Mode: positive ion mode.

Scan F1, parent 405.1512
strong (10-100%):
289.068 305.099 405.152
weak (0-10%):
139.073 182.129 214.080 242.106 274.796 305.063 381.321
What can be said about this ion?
C19H26NaO8+; most likely C19H26O8 as [M+Na]+. No structure assigned. tR 13.2 min.
Fragment ions: 139.073 = C6H12NaO2+; 289.068 = C13H14NaO6+; 305.063 = C13H14NaO7+; 305.099 = C14H18NaO6+; 405.152 = C19H26NaO8+ (precursor)

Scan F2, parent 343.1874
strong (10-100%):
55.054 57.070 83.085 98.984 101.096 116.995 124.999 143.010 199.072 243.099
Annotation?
C14H32O7P+; most likely C14H31O7P as [M+H]+. No structure assigned. Class: Organic phosphoric acids and derivatives. tR 13.2 min.
Fragment ions: 55.054 = C4H7+; 57.070 = C4H9+; 83.085 = C6H11+; 98.984 = H4O4P+; 101.096 = C6H13O+; 124.999 = C2H6O4P+; 143.010 = C2H8O5P+; 199.072 = C6H16O5P+; 243.099 = C8H20O6P+
Possible structures for C14H31O7P [M+H]+ (probability): bis(2-butoxyethyl) 2-hydroxyethyl phosphate, CCCCOCCOP(=O)(OCCO)OCCOCCCC, p=0.30; CCCCOCCOCCOP(=O)(O)OCCOCCCC (in silico), p=0.11; none of these, p=0.59

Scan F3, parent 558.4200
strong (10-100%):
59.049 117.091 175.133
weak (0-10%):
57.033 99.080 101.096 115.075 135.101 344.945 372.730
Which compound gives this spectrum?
Best structure, with high confidence: PPG (9), CC(O)COC(C)COC(C)COC(C)COC(C)COC(C)COC(C)COC(C)COC(C)CO (C27H56O10, [M+NH4]+). Class: Organooxygen compounds. tR 14.1 min.
Fragment ions: 57.033 = C3H5O+; 59.049 = C3H7O+; 99.080 = C6H11O+; 101.096 = C6H13O+; 115.075 = C6H11O2+; 117.091 = C6H13O2+; 175.133 = C9H19O3+
Possible structures for C27H56O10 [M+NH4]+ (probability): PPG (9), CC(O)COC(C)COC(C)COC(C)COC(C)COC(C)COC(C)COC(C)COC(C)CO, p=0.96; none of these, p=0.04

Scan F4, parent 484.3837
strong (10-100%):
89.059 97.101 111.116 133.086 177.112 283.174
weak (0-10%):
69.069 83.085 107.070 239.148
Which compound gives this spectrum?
C24H54NO8+; most likely C24H50O8 as [M+NH4]+. No structure assigned. tR 14.1 min.
Fragment ions: 69.069 = C5H9+; 83.085 = C6H11+; 89.059 = C4H9O2+; 97.101 = C7H13+; 107.070 = C4H11O3+; 111.116 = C8H15+; 133.086 = C6H13O3+; 177.112 = C8H17O4+; 239.148 = C10H23O6+; 283.174 = C12H27O7+
Possible structures for C24H50O8 [M+NH4]+ (probability): OCCCCCCCCCCCCOCCOCCOCCOCCOCCOCCO, p=0.26; CCCCCCCCCCC(O)COCCOCCOCCOCCOCCOCCO, p=0.06; none of these, p=0.68

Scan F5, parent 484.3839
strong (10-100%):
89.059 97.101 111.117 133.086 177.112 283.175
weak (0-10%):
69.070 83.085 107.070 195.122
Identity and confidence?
C24H54NO8+; most likely C24H50O8 as [M+NH4]+. No structure assigned. tR 14.1 min.
Fragment ions: 69.070 = C5H9+; 83.085 = C6H11+; 89.059 = C4H9O2+; 97.101 = C7H13+; 107.070 = C4H11O3+; 111.117 = C8H15+; 133.086 = C6H13O3+; 177.112 = C8H17O4+; 195.122 = C8H19O5+; 283.175 = C12H27O7+
Possible structures for C24H50O8 [M+NH4]+ (probability): OCCCCCCCCCCCCOCCOCCOCCOCCOCCOCCO, p=0.26; CCCCCCCCCCC(O)COCCOCCOCCOCCOCCOCCO, p=0.06; none of these, p=0.68

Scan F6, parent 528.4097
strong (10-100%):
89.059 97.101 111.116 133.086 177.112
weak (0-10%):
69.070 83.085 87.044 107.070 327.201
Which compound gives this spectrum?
C26H58NO9+; most likely C26H54O9 as [M+NH4]+. No structure assigned. tR 14.3 min.
Fragment ions: 69.070 = C5H9+; 83.085 = C6H11+; 87.044 = C4H7O2+; 89.059 = C4H9O2+; 97.101 = C7H13+; 107.070 = C4H11O3+; 111.116 = C8H15+; 133.086 = C6H13O3+; 177.112 = C8H17O4+; 327.201 = C14H31O8+
Possible structures for C26H54O9 [M+NH4]+ (probability): CCCCCCCCCCC(O)COCCOCCOCCOCCOCCOCCOCCO, p=0.15; OCCCCCCCCCCCCOCCOCCOCCOCCOCCOCCOCCO (in silico), p=0.05; CCCCCCCCCCCC(O)OCCOCCOCCOCCOCCOCCOCCO (in silico), p=0.03; none of these, p=0.77

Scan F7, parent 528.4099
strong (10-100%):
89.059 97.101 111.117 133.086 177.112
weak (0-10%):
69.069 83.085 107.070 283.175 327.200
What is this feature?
C26H58NO9+; most likely C26H54O9 as [M+NH4]+. No structure assigned. tR 14.3 min.
Fragment ions: 69.069 = C5H9+; 83.085 = C6H11+; 89.059 = C4H9O2+; 97.101 = C7H13+; 107.070 = C4H11O3+; 111.117 = C8H15+; 133.086 = C6H13O3+; 177.112 = C8H17O4+; 283.175 = C12H27O7+; 327.200 = C14H31O8+
Possible structures for C26H54O9 [M+NH4]+ (probability): CCCCCCCCCCC(O)COCCOCCOCCOCCOCCOCCOCCO, p=0.15; OCCCCCCCCCCCCOCCOCCOCCOCCOCCOCCOCCO (in silico), p=0.05; CCCCCCCCCCCC(O)OCCOCCOCCOCCOCCOCCOCCO (in silico), p=0.03; none of these, p=0.77

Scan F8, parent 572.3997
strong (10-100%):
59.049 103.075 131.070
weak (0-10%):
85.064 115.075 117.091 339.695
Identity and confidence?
C27H58NO11+; most likely C27H54O11 as [M+NH4]+. No structure assigned. tR 14.3 min.
Fragment ions: 59.049 = C3H7O+; 103.075 = C5H11O2+; 117.091 = C6H13O2+; 131.070 = C6H11O3+
Possible structures for C27H54O11 [M+NH4]+ (probability): CC(O)COC(C)COC(C)COC(C)COC(C)COC(C)COC(C)COC(C)COC(C)C(=O)O (in silico), p=0.10; CC(O)COC(C)COC(C)COC(C)C(=O)OC(C)COC(C)COC(C)COC(C)COC(C)CO, p=0.08; CC(O)COC(C)COC(C)COC(C)COC(C)COC(C)COC(C)COC(C)COCCC(=O)O, p=0.07; none of these, p=0.75

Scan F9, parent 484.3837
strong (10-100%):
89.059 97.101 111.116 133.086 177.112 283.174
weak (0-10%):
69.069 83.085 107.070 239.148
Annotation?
C24H54NO8+; most likely C24H50O8 as [M+NH4]+. No structure assigned. tR 14.4 min.
Fragment ions: 69.069 = C5H9+; 83.085 = C6H11+; 89.059 = C4H9O2+; 97.101 = C7H13+; 107.070 = C4H11O3+; 111.116 = C8H15+; 133.086 = C6H13O3+; 177.112 = C8H17O4+; 239.148 = C10H23O6+; 283.174 = C12H27O7+
Possible structures for C24H50O8 [M+NH4]+ (probability): OCCCCCCCCCCCCOCCOCCOCCOCCOCCOCCO, p=0.26; CCCCCCCCCCC(O)COCCOCCOCCOCCOCCOCCO, p=0.06; none of these, p=0.68

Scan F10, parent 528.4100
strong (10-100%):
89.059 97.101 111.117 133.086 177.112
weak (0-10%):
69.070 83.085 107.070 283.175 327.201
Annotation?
C26H58NO9+; most likely C26H54O9 as [M+NH4]+. No structure assigned. tR 14.5 min.
Fragment ions: 69.070 = C5H9+; 83.085 = C6H11+; 89.059 = C4H9O2+; 97.101 = C7H13+; 107.070 = C4H11O3+; 111.117 = C8H15+; 133.086 = C6H13O3+; 177.112 = C8H17O4+; 283.175 = C12H27O7+; 327.201 = C14H31O8+
Possible structures for C26H54O9 [M+NH4]+ (probability): CCCCCCCCCCC(O)COCCOCCOCCOCCOCCOCCOCCO, p=0.15; OCCCCCCCCCCCCOCCOCCOCCOCCOCCOCCOCCO (in silico), p=0.05; CCCCCCCCCCCC(O)OCCOCCOCCOCCOCCOCCOCCO (in silico), p=0.03; none of these, p=0.77

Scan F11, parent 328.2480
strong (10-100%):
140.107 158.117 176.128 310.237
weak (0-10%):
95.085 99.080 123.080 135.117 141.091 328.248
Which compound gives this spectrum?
C18H33NO4, [M+H]+, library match (level 2). SMILES CC(C)CC1NC(=O)CCCCCCCC(C)OC(=O)CC1O A positional isomer or stereoisomer could give the same spectrum. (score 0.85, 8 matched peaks). tR 14.5 min.
Fragment ions: 123.080 = C8H11O+; 135.117 = C10H15+; 140.107 = C8H14NO+; 158.117 = C8H16NO2+; 176.128 = C8H18NO3+; 310.237 = C18H32NO3+; 328.248 = C18H34NO4+ (precursor)

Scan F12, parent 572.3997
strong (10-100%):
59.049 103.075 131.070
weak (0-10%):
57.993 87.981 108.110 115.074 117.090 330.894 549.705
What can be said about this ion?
C27H58NO11+; most likely C27H54O11 as [M+NH4]+. No structure assigned. tR 14.5 min.
Fragment ions: 59.049 = C3H7O+; 103.075 = C5H11O2+; 115.074 = C6H11O2+; 117.090 = C6H13O2+; 131.070 = C6H11O3+
Possible structures for C27H54O11 [M+NH4]+ (probability): CC(O)COC(C)COC(C)COC(C)COC(C)COC(C)COC(C)COC(C)COC(C)C(=O)O (in silico), p=0.10; CC(O)COC(C)COC(C)COC(C)C(=O)OC(C)COC(C)COC(C)COC(C)COC(C)CO, p=0.08; CC(O)COC(C)COC(C)COC(C)COC(C)COC(C)COC(C)COC(C)COCCC(=O)O, p=0.07; none of these, p=0.75

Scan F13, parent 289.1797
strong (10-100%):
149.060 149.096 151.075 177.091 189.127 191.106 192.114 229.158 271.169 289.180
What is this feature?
The ion is C18H25O3+. tR 14.6 min.
Fragment ions: 149.060 = C9H9O2+; 149.096 = C10H13O+; 151.075 = C9H11O2+; 177.091 = C11H13O2+; 189.127 = C13H17O+; 191.106 = C12H15O2+; 192.114 = C12H16O2+•; 229.158 = C16H21O+; 271.169 = C18H23O2+; 289.180 = C18H25O3+ (precursor)

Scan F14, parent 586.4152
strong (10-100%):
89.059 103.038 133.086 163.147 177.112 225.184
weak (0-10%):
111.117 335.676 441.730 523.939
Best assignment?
C28H60NO11+; most likely C28H56O11 as [M+NH4]+. No structure assigned. tR 14.7 min.
Fragment ions: 89.059 = C4H9O2+; 103.038 = C4H7O3+; 111.117 = C8H15+; 133.086 = C6H13O3+; 163.147 = C12H19+; 177.112 = C8H17O4+; 225.184 = C14H25O2+

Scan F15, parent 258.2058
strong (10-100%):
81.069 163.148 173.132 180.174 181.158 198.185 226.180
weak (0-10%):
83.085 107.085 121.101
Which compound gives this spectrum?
C14H28NO3+; most likely C14H27NO3 as [M+H]+. No structure assigned. Class: Fatty Acyls. tR 14.8 min.
Fragment ions: 81.069 = C6H9+; 83.085 = C6H11+; 107.085 = C8H11+; 121.101 = C9H13+; 163.148 = C12H19+; 173.132 = C13H17+; 180.174 = C12H22N+; 181.158 = C12H21O+; 198.185 = C12H24NO+; 226.180 = C13H24NO2+
Possible structures for C14H27NO3 [M+H]+ (probability): COC(=O)CCCCCCCCCCCC(N)=O (in silico), p=0.09; 14-amino-14-oxotetradecanoic acid, NC(=O)CCCCCCCCCCCCC(=O)O (in silico), p=0.03; none of these, p=0.88

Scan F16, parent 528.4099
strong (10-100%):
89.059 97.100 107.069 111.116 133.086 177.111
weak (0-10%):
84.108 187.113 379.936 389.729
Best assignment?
C26H58NO9+; most likely C26H54O9 as [M+NH4]+. No structure assigned. tR 14.8 min.
Fragment ions: 89.059 = C4H9O2+; 97.100 = C7H13+; 111.116 = C8H15+; 133.086 = C6H13O3+; 177.111 = C8H17O4+
Possible structures for C26H54O9 [M+NH4]+ (probability): CCCCCCCCCCC(O)COCCOCCOCCOCCOCCOCCOCCO, p=0.15; OCCCCCCCCCCCCOCCOCCOCCOCCOCCOCCOCCO (in silico), p=0.05; CCCCCCCCCCCC(O)OCCOCCOCCOCCOCCOCCOCCO (in silico), p=0.03; none of these, p=0.77

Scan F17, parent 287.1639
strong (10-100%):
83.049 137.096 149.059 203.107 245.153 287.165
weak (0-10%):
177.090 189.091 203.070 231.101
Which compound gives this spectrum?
The ion is C18H23O3+. tR 14.9 min.
Fragment ions: 83.049 = C5H7O+; 137.096 = C9H13O+; 149.059 = C9H9O2+; 177.090 = C11H13O2+; 189.091 = C12H13O2+; 203.070 = C12H11O3+; 203.107 = C13H15O2+; 231.101 = C14H15O3+; 245.153 = C16H21O2+; 287.165 = C18H23O3+ (precursor)

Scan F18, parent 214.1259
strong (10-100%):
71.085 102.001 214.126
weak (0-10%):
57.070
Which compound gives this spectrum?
Best structure, with high confidence: Octhilinone, CCCCCCCCn1sccc1=O (C11H19NOS, [M+H]+). tR 15.2 min.
Fragment ions: 57.070 = C4H9+ (piece *CCCC); 71.085 = C5H11+ (piece *CCCCC); 102.001 = C3H4NOS+; 214.126 = C11H20NOS+ (precursor)
Possible structures for C11H19NOS [M+H]+ (probability): Octhilinone, CCCCCCCCn1sccc1=O, p=0.97; none of these, p=0.03

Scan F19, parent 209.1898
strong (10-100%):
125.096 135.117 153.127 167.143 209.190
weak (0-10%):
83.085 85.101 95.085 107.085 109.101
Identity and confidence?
The ion is C14H25O+. tR 15.3 min.
Fragment ions: 83.085 = C6H11+; 85.101 = C6H13+; 95.085 = C7H11+; 107.085 = C8H11+; 109.101 = C8H13+; 125.096 = C8H13O+; 135.117 = C10H15+; 153.127 = C10H17O+; 167.143 = C11H19O+; 209.190 = C14H25O+ (precursor)
Possible structures for C14H26O2 [M+H-H2O]+ (probability): 2,4,7,9-Tetramethyl-5-decyne-4,7-diol, CC(C)CC(C)(O)C#CC(C)(O)CC(C)C, p=0.30; none of these, p=0.70

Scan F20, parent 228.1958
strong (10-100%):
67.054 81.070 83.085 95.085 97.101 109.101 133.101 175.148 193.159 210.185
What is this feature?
The ion is C13H26NO2+. Class: Fatty Acyls. tR 15.3 min.
Fragment ions: 67.054 = C5H7+; 81.070 = C6H9+; 83.085 = C6H11+; 95.085 = C7H11+; 97.101 = C7H13+; 109.101 = C8H13+; 133.101 = C10H13+; 175.148 = C13H19+; 193.159 = C13H21O+; 210.185 = C13H24NO+

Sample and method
Source given for the study: environmental samples
Instrument: Q Exactive
Preparation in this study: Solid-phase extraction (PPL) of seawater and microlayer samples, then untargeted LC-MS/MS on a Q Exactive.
Run details: extract: solid-phase extraction (PPL); material: sea surface microlayer; setting: seaspray mesocosm
Dataset: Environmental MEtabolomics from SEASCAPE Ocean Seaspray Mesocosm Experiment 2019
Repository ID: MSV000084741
